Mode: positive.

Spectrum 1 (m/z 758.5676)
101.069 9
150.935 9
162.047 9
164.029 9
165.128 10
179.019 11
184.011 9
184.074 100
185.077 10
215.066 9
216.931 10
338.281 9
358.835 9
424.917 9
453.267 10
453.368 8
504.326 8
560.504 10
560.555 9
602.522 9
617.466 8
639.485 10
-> Level 3: PC 34:2 | C42H80NO8P | [M+H]+. Retention time: 12.6 min.
Fragment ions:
  602.522 C35H73NO4P+ loss of C7H8O4
  560.504 C36H66NO3+ loss of C6H15O5P
  453.368 C24H54O5P+
  215.066 C6H16O6P+
  165.128 C11H17O+

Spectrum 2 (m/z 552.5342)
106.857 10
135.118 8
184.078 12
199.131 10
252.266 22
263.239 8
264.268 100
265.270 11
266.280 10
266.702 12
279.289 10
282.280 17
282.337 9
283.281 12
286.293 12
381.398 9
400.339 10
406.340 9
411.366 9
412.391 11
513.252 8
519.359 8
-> Level 3: Cer 18:1;O2/17:0 | C35H69NO3 | [M+H]+. Retention time: 9.3 min.
Fragment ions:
  282.280 C18H36NO+
  264.268 C18H34N+
  252.266 C17H34N+
  199.131 C11H19O3+
  135.118 C10H15+

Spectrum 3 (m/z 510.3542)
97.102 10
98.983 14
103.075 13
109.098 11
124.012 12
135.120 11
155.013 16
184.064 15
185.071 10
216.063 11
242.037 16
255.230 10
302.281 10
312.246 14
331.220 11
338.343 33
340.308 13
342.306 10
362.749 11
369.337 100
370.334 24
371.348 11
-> Fragments are those of a lysophosphatidylethanolamine. Mass fits LPE 20:0, C25H52NO7P, as [M+H]+. Retention time: 8.1 min.
Fragment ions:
  371.348 C23H47O3+ loss of C2H6NO4P
  369.337 C23H45O3+ loss of C2H8NO4P
  338.343 C22H44NO+ loss of C3H9O6P
  255.230 C16H31O2+
  103.075 C5H11O2+
  98.983 H4O4P+
  97.102 C7H13+

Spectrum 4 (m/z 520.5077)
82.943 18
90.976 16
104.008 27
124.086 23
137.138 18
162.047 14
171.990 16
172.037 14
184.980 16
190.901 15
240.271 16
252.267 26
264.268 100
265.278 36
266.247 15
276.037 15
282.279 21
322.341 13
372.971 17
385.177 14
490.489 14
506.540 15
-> Head-group and chain ions give ceramide: Cer 18:1;O2/16:0, C34H67NO3, [M+H-H2O]+. Retention time: 12.5 min.
Fragment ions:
  282.279 C18H36NO+
  266.247 C17H32NO+
  264.268 C18H34N+
  252.267 C17H34N+

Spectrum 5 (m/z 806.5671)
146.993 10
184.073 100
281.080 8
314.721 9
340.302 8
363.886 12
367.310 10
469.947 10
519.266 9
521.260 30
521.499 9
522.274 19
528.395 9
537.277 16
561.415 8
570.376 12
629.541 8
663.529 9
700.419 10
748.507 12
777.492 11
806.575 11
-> phosphatidylcholine; PC 38:6; C46H80NO8P; [M+H]+. Retention time: 13.3 min.
Fragment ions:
  806.575 C46H81NO8P+ (precursor)
  281.080 C17H13O4+

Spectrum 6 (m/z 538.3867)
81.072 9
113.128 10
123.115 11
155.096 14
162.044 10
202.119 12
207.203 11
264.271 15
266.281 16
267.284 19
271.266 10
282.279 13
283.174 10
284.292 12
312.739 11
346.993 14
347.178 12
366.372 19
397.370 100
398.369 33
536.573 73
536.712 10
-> [M+H]+ of LPE 22:0, C27H56NO7P (rule-based lipid annotation). Retention time: 8.7 min.
Fragment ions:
  397.370 C25H49O3+ loss of C2H8NO4P
  366.372 C24H48NO+ loss of C3H9O6P
  284.292 C18H38NO+
  282.279 C18H36NO+
  123.115 C9H15+

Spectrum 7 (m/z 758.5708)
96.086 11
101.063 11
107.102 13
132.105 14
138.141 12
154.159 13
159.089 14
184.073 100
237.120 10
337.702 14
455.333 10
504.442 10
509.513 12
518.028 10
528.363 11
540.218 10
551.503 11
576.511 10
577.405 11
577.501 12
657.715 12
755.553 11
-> [M+H]+ of PC 34:2, C42H80NO8P (rule-based lipid annotation). Sum composition; the individual chains are not resolved. Retention time: 12.0 min.
Fragment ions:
  551.503 C35H67O4+
  528.363 C25H55NO8P+
  504.442 C32H58NO3+
  154.159 C10H20N+

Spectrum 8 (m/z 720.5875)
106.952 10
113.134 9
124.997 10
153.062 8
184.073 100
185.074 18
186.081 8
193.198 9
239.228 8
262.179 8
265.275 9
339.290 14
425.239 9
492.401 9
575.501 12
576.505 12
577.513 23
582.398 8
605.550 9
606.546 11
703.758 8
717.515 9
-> [M+H]+ of PC O-32:0, C40H82NO7P (rule-based lipid annotation). Retention time: 8.6 min.
Fragment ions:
  606.546 C38H72NO4+ loss of C2H11O3P
  605.550 C39H73O4+ loss of CH10NO3P
  576.505 C33H71NO4P+ loss of C7H12O3
  575.501 C37H67O4+ loss of C3H16NO3P
  262.179 C16H24NO2+
  106.952 CO4P+

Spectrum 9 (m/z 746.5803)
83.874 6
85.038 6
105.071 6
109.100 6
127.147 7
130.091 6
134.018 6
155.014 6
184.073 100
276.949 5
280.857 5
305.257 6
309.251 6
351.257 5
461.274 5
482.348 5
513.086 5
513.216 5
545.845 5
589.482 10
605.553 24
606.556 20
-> No annotation. Retention time: 8.2 min.

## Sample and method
Organism listed for the study: Homo sapiens
Instrument: maXis
Preparation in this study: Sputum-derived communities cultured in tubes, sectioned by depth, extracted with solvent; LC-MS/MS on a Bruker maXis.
Material: sputum culture section
Treatment: untreated
Dataset: 3D WinCF Tubes
Keywords: cystic fibrosis
